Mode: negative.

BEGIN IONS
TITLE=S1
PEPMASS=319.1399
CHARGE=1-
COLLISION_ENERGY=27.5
57.034 19 C3H5O-
59.014 96 C2H3O2-
71.014 37 C3H3O2-
83.014 8 C4H3O2-
85.030 8 C4H5O2-
89.024 35 C3H5O3-
95.014 5 C5H3O2-
101.024 24 C4H5O3-
109.030 4 C6H5O2-
113.025 17 C5H5O3-
119.035 13 C4H7O4-
121.029 8 C7H5O2-
125.024 74 C6H5O3-
137.024 8 C7H5O3-
139.077 16 C8H11O2-
161.024 20 C9H5O3-
164.012 19
165.019 14 C8H5O4-
179.071 10
319.140 100 C14H23O8- precursor
END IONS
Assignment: Ion formula C14H23O8-; adduct and structure open. Confidence 1.00.

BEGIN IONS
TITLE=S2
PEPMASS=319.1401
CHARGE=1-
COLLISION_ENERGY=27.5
59.014 8 C2H3O2-
73.029 5 C3H5O2-
115.076 100 C6H11O2-
257.129 5
END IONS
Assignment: Ion formula C14H23O8-; adduct and structure open. Confidence 1.00.

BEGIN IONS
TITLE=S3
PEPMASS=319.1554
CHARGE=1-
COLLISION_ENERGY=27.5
108.022 7
122.037 13 C7H6O2-•
147.045 20 C9H7O2-
172.053 7
175.040 39 C10H7O3-
176.048 100 C10H8O3-•
211.134 6 C12H19O3-
217.123 7 C14H17O2-
283.134 66 C18H19O3- (loss of 2 H2O)
301.145 71 C18H21O4- (loss of H2O)
319.156 54 C18H23O5- precursor
END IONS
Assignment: Ion C18H23O5-, likely [M-H]- of C18H24O5; structure open. Confidence 0.97.

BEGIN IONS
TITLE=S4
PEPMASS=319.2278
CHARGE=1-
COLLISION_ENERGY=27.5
52.999 4
59.014 61 C2H3O2-
105.971 4
135.118 7 C10H15-
139.113 10 C9H15O-
163.112 6 C11H15O-
179.108 70 C11H15O2-
199.011 5
203.180 7 C15H23-
257.228 40 C19H29- (loss of CH2O3)
301.217 38 C20H29O2- (loss of H2O)
319.228 100 C20H31O3- precursor
END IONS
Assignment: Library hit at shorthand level: FA 20:4;O | C20H32O3 | [M-H]-. (fatty acid). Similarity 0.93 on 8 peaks.

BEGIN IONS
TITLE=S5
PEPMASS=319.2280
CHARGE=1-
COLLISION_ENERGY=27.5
59.014 14 C2H3O2-
149.097 5 C10H13O-
167.108 100 C10H15O2-
319.228 44 C20H31O3- precursor
END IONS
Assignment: Ion C20H31O3-, likely [M-H]- of C20H32O3; structure open. Confidence 0.93.

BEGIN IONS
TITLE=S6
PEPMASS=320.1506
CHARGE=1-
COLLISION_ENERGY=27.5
59.014 18 C2H3O2-
134.098 60 C9H12N-
190.124 100 C12H16NO-
276.161 16 C16H22NO3- (loss of CO2)
320.150 14 C17H22NO5- precursor
END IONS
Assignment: Ion C17H22NO5-, likely [M-H]- of C17H23NO5; structure open. Class: Carboxylic acids and derivatives. Confidence 0.99.

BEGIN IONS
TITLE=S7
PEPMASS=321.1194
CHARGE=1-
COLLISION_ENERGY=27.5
59.014 100 C2H3O2-
99.045 32 C5H7O2-
END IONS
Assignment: Ion formula C13H21O9-; adduct and structure open. Confidence 0.96.

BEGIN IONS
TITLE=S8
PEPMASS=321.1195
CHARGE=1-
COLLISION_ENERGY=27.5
59.014 100 C2H3O2-
97.066 16 C6H9O-
99.045 24 C5H7O2-
159.066 20 C7H11O4-
END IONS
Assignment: Ion formula C13H21O9-; adduct and structure open. Confidence 0.96.

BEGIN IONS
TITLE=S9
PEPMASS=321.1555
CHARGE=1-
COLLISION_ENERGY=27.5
59.014 100 C2H3O2-
71.014 40 C3H3O2-
85.029 12 C4H5O2-
89.024 45 C3H5O3-
92.101 7
101.025 22 C4H5O3-
113.024 15 C5H5O3-
119.035 12 C4H7O4-
321.156 79 C14H25O8- precursor
END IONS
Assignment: Ion C14H25O8-, likely [M-H]- of C14H26O8; structure open. Confidence 0.98.

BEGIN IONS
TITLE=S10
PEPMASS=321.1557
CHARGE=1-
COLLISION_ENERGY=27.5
59.014 100 C2H3O2-
71.014 50 C3H3O2-
85.030 13 C4H5O2-
89.024 48 C3H5O3-
101.024 18 C4H5O3-
113.025 15 C5H5O3-
119.035 20 C4H7O4-
141.092 37 C8H13O2-
179.057 6 C6H11O6-
END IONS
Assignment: Ion C14H25O8-, likely [M-H]- of C14H26O8; structure open. Confidence 0.99.

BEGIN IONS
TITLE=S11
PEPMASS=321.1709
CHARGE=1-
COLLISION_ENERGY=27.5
59.014 29 C2H3O2-
121.030 7 C7H5O2-
122.038 23 C7H6O2-•
123.081 8 C8H11O-
125.097 8 C8H13O-
133.066 5 C9H9O-
135.046 8 C8H7O2-
136.053 28 C8H8O2-•
149.061 16 C9H9O2-
150.068 6
151.076 52 C9H11O2-
174.068 5
177.056 94 C10H9O3-
185.118 20 C10H17O3-
195.994 4
207.103 17 C12H15O3-
209.118 6 C12H17O3-
259.170 6 C17H23O2- (loss of CH2O3)
277.182 13
285.150 15 C18H21O3- (loss of 2 H2O)
303.160 57 C18H23O4- (loss of H2O)
321.171 100 C18H25O5- precursor
END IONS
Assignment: Ion C18H25O5-, likely [M-H]- of C18H26O5; structure open. Confidence 0.99.

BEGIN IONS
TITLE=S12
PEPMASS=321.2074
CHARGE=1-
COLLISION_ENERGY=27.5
59.014 15 C2H3O2-
163.113 31 C11H15O-
191.144 46 C13H19O-
217.160 6 C15H21O-
245.191 34 C17H25O- (loss of C2H4O3)
271.170 8 C18H23O2- (loss of CH6O2)
289.181 100 C18H25O3- (loss of CH4O)
321.208 54 C19H29O4- precursor
END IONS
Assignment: Ion C19H29O4-, likely [M-H]- of C19H30O4; structure open. Class: Fatty Acyls. Confidence 0.98.

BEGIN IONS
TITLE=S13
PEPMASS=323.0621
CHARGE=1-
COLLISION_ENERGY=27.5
59.014 37 C2H3O2-
71.014 12 C3H3O2-
73.029 62 C3H5O2-
85.030 6 C4H5O2-
99.009 17 C4H3O3-
101.024 4 C4H5O3-
113.025 4 C5H5O3-
117.019 100 C4H5O4-
161.010 5 C5H5O6-
263.114 5
END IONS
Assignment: Ion C11H15O11-, likely [M-H]- of C11H16O11; structure open. Confidence 0.99.

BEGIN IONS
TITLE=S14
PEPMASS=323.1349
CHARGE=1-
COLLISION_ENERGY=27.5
59.014 100 C2H3O2-
101.061 55 C5H9O2-
END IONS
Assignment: Ion formula C13H23O9-; adduct and structure open. Confidence 0.96.

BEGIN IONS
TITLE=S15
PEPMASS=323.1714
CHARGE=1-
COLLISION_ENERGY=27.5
59.014 100 C2H3O2-
END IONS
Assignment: Ion formula C14H27O8-; adduct and structure open. Confidence 1.00.

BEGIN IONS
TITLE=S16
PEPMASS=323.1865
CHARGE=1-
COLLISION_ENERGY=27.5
57.035 9 C3H5O-
59.014 12 C2H3O2-
71.050 47 C4H7O-
81.035 9 C5H5O-
95.050 32 C6H7O-
97.066 9 C6H9O-
106.043 6
109.066 36 C7H9O-
119.050 9 C8H7O-
120.058 11 C8H8O-•
121.029 6 C7H5O2-
121.066 8 C8H9O-
123.045 31 C7H7O2-
123.082 8 C8H11O-
125.097 26 C8H13O-
135.082 100 C9H11O-
137.097 8 C9H13O-
141.128 8 C9H17O-
147.045 10 C9H7O2-
165.092 7 C10H13O2-
185.118 87 C10H17O3-
189.129 10 C13H17O-
205.159 7 C14H21O-
237.148 6
243.176 32 C17H23O- (loss of CH4O4)
249.150 9 C15H21O3- (loss of C3H6O2)
287.165 45 C18H23O3- (loss of 2 H2O)
305.177 18 C18H25O4- (loss of H2O)
END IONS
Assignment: Ion formula C18H27O5-; adduct and structure open. Class: Fatty Acyls. Confidence 1.00.

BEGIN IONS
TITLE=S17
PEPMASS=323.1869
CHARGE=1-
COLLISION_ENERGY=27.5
59.014 22 C2H3O2-
81.035 6 C5H5O-
83.050 6 C5H7O-
91.055 7 C7H7-
97.030 7 C5H5O2-
97.066 100 C6H9O-
106.043 4
109.066 88 C7H9O-
117.071 6 C9H9-
119.050 6 C8H7O-
121.066 6 C8H9O-
123.082 11 C8H11O-
125.097 53 C8H13O-
135.082 46 C9H11O-
161.060 27 C10H9O2-
163.112 26 C11H15O-
181.124 13 C11H17O2-
207.103 91 C12H15O3-
225.114 52 C12H17O4- (loss of C6H10O)
261.149 5 C16H21O3- (loss of C2H6O2)
277.181 6 C17H25O3- (loss of CH2O2)
279.160 40 C16H23O4- (loss of C2H4O)
287.166 28 C18H23O3- (loss of 2 H2O)
305.176 77 C18H25O4- (loss of H2O)
END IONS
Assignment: Ion formula C18H27O5-; adduct and structure open. Confidence 1.00.

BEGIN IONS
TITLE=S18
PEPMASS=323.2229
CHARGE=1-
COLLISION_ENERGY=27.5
57.035 3 C3H5O-
59.014 9 C2H3O2-
92.109 3
125.097 3 C8H13O-
153.129 12 C10H17O-
179.144 6 C12H19O-
181.123 22 C11H17O2-
197.119 3 C11H17O3-
207.140 14 C13H19O2-
239.129 3 C13H19O4- (loss of C6H12)
273.187 4 C18H25O2- (loss of CH6O2)
291.197 61 C18H27O3- (loss of CH4O)
305.214 7
308.199 3
323.223 100 C19H31O4- precursor
END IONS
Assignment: Ion C19H31O4-, likely [M-H]- of C19H32O4; structure open. Confidence 0.99.

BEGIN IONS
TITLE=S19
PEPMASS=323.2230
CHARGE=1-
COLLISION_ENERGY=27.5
59.014 14 C2H3O2-
165.128 12 C11H17O-
291.197 100 C18H27O3- (loss of CH4O)
308.200 5
323.223 95 C19H31O4- precursor
END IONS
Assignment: Ion C19H31O4-, likely [M-H]- of C19H32O4; structure open. Confidence 0.96.

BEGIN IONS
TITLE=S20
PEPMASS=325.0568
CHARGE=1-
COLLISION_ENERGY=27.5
59.014 12 C2H3O2-
87.009 8 C3H3O3-
112.988 5
117.035 9 C8H5O-
117.056 4
133.029 5 C8H5O2-
134.037 100 C8H6O2-•
149.061 7 C9H9O2-
193.051 67 C10H9O4-
END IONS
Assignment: Level 3: related to the [M-H]- ion of feruloyl malate, COc1cc(C=CC(=O)OC(CC(=O)O)C(=O)O)ccc1O, with +O (+15.9949 Da). That gives C14H14O9 ([M-H]-). Probably an extra oxygen (hydroxylated or oxidized form); the site is not known. The formula is firmer than the structure.

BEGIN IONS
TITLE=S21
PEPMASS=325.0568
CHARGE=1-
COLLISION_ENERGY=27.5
59.014 14 C2H3O2-
87.009 8 C3H3O3-
112.988 5
117.034 12 C8H5O-
119.050 19
134.037 100 C8H6O2-•
149.009 4 C4H5O6-
149.061 6 C9H9O2-
152.917 7
153.019 23
163.040 5
178.027 5
193.051 68 C10H9O4-
289.072 11
END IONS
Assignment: Level 3: related to the [M-H]- ion of feruloyl malate, COc1cc(C=CC(=O)OC(CC(=O)O)C(=O)O)ccc1O, with +O (+15.9949 Da). So [M-H]- of C14H14O9. Treat the relationship as a lead only. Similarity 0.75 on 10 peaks.

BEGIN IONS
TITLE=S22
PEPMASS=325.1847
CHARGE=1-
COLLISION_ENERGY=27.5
183.012 56 C8H7O3S-
325.184 100 C18H29O3S- precursor
END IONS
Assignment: Ion C18H29O3S-, likely [M-H]- of C18H30O3S; structure open. Class: Benzene and substituted derivatives. Confidence 0.97.
Candidates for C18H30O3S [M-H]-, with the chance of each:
- 4-dodecan-6-ylbenzenesulfonic acid, CCCCCCC(CCCCC)c1ccc(S(=O)(=O)O)cc1 (24%)
- 4-dodecan-3-ylbenzenesulfonic acid, CCCCCCCCCC(CC)c1ccc(S(=O)(=O)O)cc1 (13%)
- 4-dodecan-5-ylbenzenesulfonic acid, CCCCCCCC(CCCC)c1ccc(S(=O)(=O)O)cc1 (11%)
- Dodecylbenzenesulfonic acid, CCCCCCCCCCCCc1ccc(S(=O)(=O)O)cc1 (5%)
- 4-dodecan-4-ylbenzenesulfonic acid, CCCCCCCCC(CCC)c1ccc(S(=O)(=O)O)cc1 (4%)
- something else (43%)

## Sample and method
Organism listed for the study: Alsophila spinulosa
Mass spectrometer: Q Exactive
Study: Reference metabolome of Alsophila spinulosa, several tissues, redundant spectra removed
